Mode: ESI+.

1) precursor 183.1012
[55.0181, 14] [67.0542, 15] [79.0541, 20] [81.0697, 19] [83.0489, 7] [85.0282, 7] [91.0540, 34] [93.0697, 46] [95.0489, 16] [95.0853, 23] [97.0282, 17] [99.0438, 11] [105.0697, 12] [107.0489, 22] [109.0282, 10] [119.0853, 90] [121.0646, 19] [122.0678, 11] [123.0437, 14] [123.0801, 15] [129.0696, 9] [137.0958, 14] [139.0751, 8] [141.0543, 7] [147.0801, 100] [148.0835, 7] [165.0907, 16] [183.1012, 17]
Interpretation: Composition C10H15O3+; not identified further. Eluted at 2.5 min.

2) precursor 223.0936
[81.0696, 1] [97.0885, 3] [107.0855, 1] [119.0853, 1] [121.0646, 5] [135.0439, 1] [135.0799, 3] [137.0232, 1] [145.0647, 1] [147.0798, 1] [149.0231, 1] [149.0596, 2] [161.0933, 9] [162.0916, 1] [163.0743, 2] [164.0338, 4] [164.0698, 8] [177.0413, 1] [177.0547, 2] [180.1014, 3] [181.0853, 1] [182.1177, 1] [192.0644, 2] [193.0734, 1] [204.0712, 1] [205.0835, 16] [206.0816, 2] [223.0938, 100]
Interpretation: Composition C10H16NaO4+; not identified further. Eluted at 2.5 min.

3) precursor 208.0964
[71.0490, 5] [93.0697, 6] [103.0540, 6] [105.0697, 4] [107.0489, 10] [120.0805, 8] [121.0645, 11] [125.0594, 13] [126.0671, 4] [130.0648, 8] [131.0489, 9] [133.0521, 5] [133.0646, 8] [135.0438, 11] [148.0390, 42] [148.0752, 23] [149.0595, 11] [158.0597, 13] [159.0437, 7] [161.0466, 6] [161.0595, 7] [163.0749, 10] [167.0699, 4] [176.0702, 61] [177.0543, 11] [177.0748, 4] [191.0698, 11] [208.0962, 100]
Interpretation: Composition C11H14NO3+; not identified further. Eluted at 2.5 min.

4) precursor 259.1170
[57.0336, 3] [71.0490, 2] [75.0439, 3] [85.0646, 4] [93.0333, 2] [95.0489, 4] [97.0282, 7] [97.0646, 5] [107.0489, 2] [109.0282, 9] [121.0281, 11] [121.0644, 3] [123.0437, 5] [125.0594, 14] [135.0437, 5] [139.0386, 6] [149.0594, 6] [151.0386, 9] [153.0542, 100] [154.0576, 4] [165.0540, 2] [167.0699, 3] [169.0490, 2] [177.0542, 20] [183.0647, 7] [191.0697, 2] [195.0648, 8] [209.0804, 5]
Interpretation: Fragments: 177.0542 C10H9O3+, 153.0542 C8H9O3+, 125.0594 C7H9O2+. C12H19O6+; most likely C12H18O6 as [M+H]+. No structure assigned. Eluted at 2.5 min.
Chance of each structure for C12H18O6 [M+H]+: 8% COC(=O)C1=COC(C)C2C1C(O)C(O)C2(C)O; 6% COC(=O)C1=COC(O)C2C(C)OC(OC)CC12 (in silico); 4% Murranolide A, COC(CC1(OC)C=CC(=O)O1)C1OC1C(C)O; 82% none of these

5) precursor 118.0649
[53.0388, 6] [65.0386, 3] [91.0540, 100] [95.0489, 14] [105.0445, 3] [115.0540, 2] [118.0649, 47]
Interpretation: Composition C8H8N+; not identified further. Eluted at 2.5 min.

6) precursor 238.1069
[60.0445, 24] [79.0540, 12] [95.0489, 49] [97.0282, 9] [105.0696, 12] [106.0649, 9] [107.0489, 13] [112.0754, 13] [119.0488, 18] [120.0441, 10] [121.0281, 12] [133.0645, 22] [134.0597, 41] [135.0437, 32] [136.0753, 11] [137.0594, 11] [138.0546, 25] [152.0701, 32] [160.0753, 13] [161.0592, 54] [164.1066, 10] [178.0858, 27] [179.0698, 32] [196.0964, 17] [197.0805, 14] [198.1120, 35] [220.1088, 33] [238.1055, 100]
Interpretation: Assigned ions: 179.0698 C10H11O3+, 161.0592 C10H9O2+, 134.0597 C8H8NO+, 95.0489 C6H7O+. Composition C12H16NO4+; not identified further. Eluted at 2.5 min.

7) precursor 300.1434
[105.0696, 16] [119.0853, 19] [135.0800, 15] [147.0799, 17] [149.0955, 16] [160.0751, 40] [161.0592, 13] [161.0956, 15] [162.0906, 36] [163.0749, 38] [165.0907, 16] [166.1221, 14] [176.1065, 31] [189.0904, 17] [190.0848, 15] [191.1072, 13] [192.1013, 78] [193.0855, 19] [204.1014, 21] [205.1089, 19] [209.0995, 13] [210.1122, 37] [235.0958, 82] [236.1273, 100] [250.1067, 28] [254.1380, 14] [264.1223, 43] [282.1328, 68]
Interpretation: C14H22NO6+; most likely C14H21NO6 as [M+H]+. No structure assigned. Eluted at 2.5 min.

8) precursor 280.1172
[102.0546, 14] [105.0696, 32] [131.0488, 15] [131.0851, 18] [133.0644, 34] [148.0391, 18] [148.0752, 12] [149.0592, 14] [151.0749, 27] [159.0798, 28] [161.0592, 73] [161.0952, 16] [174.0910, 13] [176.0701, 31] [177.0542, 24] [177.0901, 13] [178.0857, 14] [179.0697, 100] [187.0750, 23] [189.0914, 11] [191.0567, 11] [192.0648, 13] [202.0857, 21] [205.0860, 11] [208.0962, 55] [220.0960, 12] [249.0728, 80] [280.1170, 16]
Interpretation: Composition C14H18NO5+; not identified further. Eluted at 2.5 min.
Chance of each structure: 32% C=C1C(O)C2(C(=O)N1OC)C(=CCC)C=CC(=O)C2O as [M+H]+; 8% CCC=C1C=CC(=O)C(O)C12C(=O)N(OC)C1(C)OC21 as [M+H]+; 4% CC=CC1C=CC(=O)C(O)C12C(=O)N(OC)C(C)(O)C2O as [M+H-H2O]+; 56% none of these

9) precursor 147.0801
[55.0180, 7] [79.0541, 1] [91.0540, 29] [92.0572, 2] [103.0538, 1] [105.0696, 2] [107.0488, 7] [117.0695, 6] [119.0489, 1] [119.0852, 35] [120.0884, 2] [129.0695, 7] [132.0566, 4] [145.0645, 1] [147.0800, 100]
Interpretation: Composition C10H11O+; not identified further. Eluted at 2.5 min.

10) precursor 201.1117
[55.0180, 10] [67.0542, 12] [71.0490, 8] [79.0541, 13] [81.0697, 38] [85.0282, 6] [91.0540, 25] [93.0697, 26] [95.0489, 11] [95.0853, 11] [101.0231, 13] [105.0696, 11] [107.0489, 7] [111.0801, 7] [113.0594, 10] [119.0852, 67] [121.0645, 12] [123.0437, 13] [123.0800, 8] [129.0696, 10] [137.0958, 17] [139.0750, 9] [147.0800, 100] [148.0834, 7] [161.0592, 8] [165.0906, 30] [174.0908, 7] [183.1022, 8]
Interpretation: C10H17O4+; most likely C10H16O4 as [M+H]+. No structure assigned. Eluted at 2.5 min.

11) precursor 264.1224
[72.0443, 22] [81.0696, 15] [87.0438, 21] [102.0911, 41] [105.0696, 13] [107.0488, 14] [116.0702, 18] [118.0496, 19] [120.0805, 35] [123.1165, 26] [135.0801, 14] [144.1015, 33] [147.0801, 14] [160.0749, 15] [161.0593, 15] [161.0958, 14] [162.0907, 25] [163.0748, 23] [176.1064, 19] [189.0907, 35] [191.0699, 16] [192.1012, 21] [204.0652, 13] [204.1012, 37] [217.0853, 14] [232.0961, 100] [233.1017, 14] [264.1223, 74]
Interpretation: Main product ions: 232.0961 C13H14NO3+, 204.1012 C12H14NO2+, 189.0907 C12H13O2+, 102.0911 C5H12NO+. Composition C14H18NO4+; not identified further. Eluted at 2.6 min.

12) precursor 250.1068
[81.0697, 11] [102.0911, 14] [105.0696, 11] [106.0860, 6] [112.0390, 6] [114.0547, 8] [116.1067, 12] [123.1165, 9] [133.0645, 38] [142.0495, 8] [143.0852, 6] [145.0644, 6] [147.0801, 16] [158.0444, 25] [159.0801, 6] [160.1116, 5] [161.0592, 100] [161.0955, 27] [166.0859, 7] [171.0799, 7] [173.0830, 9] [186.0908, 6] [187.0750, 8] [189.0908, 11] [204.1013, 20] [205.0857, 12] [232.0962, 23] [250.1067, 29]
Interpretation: Composition C13H16NO4+; not identified further. Eluted at 2.6 min.

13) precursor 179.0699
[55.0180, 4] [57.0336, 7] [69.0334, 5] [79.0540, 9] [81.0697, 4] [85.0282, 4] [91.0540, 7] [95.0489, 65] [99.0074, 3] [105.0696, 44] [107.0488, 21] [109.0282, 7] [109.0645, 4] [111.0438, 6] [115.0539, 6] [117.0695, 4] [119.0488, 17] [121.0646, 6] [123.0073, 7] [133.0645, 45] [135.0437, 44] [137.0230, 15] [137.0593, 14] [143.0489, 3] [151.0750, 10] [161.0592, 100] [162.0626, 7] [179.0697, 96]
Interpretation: Main product ions: 161.0592 C10H9O2+, 133.0645 C9H9O+, 105.0696 C8H9+, 95.0489 C6H7O+. Composition C10H11O3+; not identified further. Eluted at 2.6 min.

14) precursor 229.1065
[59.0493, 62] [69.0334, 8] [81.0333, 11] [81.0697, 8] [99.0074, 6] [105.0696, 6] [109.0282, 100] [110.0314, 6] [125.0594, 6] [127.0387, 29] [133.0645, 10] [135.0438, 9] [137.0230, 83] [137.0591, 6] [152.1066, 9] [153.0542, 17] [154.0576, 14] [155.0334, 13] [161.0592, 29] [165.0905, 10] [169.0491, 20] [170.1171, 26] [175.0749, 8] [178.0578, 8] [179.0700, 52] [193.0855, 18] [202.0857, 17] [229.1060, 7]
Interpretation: Main product ions: 179.0700 C10H11O3+, 127.0387 C6H7O3+, 109.0282 C6H5O2+, 59.0493 C3H7O+. C11H17O5+; most likely C11H16O5 as [M+H]+. No structure assigned. Eluted at 2.7 min.

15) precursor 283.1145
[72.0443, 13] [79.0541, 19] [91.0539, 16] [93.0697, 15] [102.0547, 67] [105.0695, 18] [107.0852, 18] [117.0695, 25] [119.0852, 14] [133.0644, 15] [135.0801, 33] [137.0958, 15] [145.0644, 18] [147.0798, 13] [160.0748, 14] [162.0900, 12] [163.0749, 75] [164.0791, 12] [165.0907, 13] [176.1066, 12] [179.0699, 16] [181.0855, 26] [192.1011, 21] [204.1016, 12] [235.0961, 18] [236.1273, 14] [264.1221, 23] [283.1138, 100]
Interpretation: Composition C12H20NaO6+; not identified further. This ion alone may not settle the call. Eluted at 2.7 min.

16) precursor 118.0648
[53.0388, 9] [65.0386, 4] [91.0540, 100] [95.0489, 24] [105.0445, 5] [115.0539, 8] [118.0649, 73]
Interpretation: Composition C8H8N+; not identified further. Eluted at 2.7 min.

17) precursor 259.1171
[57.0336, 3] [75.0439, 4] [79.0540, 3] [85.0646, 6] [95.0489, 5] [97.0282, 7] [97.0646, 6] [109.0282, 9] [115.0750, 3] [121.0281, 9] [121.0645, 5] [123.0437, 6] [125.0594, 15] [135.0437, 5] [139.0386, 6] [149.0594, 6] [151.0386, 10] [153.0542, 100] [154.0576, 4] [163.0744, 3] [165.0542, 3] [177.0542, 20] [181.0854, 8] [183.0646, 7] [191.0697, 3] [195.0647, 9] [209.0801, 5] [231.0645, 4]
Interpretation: Main product ions: 195.0647 C10H11O4+, 177.0542 C10H9O3+, 153.0542 C8H9O3+, 125.0594 C7H9O2+, 121.0281 C7H5O2+, 109.0282 C6H5O2+. C12H19O6+; most likely C12H18O6 as [M+H]+. No structure assigned. Eluted at 2.7 min.
Chance of each structure for C12H18O6 [M+H]+: 8% COC(=O)C1=COC(C)C2C1C(O)C(O)C2(C)O; 6% COC(=O)C1=COC(O)C2C(C)OC(OC)CC12 (in silico); 4% Murranolide A, COC(CC1(OC)C=CC(=O)O1)C1OC1C(C)O; 82% none of these

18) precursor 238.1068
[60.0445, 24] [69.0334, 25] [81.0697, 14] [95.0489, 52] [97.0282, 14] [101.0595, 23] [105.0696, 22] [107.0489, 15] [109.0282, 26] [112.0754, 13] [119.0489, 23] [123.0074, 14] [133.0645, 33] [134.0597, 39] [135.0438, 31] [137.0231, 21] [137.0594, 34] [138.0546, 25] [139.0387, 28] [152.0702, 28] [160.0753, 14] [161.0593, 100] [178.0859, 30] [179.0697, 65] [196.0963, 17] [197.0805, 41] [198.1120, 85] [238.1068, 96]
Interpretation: Main product ions: 197.0805 C10H13O4+, 179.0697 C10H11O3+, 161.0593 C10H9O2+, 95.0489 C6H7O+. Composition C12H16NO4+; not identified further. Eluted at 2.7 min.

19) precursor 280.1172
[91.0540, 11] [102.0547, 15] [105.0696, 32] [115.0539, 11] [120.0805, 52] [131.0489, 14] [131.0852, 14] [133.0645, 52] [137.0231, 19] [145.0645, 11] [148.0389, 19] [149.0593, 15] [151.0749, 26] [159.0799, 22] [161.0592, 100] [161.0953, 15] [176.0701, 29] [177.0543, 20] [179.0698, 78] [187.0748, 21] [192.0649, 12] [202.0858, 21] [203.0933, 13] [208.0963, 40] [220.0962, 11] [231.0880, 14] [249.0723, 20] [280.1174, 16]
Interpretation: Composition C14H18NO5+; not identified further. Eluted at 2.7 min.

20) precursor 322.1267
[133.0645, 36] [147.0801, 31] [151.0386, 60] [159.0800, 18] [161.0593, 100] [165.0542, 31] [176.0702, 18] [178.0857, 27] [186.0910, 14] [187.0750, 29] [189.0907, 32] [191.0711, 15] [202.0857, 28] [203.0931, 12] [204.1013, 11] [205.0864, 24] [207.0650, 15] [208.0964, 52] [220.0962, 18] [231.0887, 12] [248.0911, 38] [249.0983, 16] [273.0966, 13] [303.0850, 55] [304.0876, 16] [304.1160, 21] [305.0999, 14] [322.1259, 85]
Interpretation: Composition C16H20NO6+; not identified further. Eluted at 2.7 min.

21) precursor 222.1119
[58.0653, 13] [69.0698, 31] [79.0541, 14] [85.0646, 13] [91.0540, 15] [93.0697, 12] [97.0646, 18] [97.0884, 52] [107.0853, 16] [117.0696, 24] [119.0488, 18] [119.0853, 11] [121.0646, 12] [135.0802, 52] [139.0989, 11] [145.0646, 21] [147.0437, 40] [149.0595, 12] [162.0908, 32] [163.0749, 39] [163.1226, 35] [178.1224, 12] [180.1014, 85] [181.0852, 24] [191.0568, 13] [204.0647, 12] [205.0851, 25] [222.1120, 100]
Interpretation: Composition C12H16NO3+; not identified further. Eluted at 2.7 min.

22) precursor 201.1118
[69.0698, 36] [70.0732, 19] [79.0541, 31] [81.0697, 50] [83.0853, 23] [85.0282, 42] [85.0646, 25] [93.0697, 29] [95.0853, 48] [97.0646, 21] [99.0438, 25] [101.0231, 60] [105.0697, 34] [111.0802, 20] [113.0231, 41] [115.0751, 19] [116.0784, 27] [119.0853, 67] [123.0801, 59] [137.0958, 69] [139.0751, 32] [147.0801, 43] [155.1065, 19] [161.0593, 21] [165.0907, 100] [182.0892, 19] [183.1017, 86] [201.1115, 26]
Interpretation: Composition C10H17O4+; not identified further. Eluted at 2.7 min.

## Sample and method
Organism: Alternaria
Acquired on: Q Exactive
Preparation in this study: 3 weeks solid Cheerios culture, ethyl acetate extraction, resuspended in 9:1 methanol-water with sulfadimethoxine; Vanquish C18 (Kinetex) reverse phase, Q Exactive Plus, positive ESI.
Study design: Nearly 200 Alternaria isolates from a citizen-science soil collection were cultured in duplicate on Cheerios solid medium and extracted with ethyl acetate. LC-MS/MS profiling was used to assess chemical feature and scaffold diversity across ITS-based clades.
Extract: ethyl acetate
Time: 3 weeks
Material: fungal culture extract
Method: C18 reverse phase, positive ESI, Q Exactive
Title: Chemical and Genetic Fungal Diversity
